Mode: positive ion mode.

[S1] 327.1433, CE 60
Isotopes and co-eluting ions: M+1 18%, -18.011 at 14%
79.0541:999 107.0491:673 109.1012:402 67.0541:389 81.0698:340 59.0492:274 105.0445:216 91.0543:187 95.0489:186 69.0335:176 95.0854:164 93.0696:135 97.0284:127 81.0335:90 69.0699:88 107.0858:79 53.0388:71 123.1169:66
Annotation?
C16H23O7+; most likely C16H22O7 as [M+H]+. No structure assigned. Confidence 0.71. Eluted at 7.7 min.
Peaks: 53.0388 C4H5+; 59.0492 C3H7O+; 67.0541 C5H7+; 69.0335 C4H5O+; 69.0699 C5H9+; 79.0541 C6H7+; 81.0335 C5H5O+; 81.0698 C6H9+; 91.0543 C7H7+; 93.0696 C7H9+; 95.0489 C6H7O+; 95.0854 C7H11+; 97.0284 C5H5O2+; 107.0491 C7H7O+; 107.0858 C8H11+; 109.1012 C8H13+; 123.1169 C9H15+

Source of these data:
Sample origin: Quercus ilex
Instrument: Thermo Q Exactive Orbitrap
Material: leaf
Method: positive mode
Time: day 12
Treatment: combined stress (P. cinnamomi inoculation plus drought)
Sample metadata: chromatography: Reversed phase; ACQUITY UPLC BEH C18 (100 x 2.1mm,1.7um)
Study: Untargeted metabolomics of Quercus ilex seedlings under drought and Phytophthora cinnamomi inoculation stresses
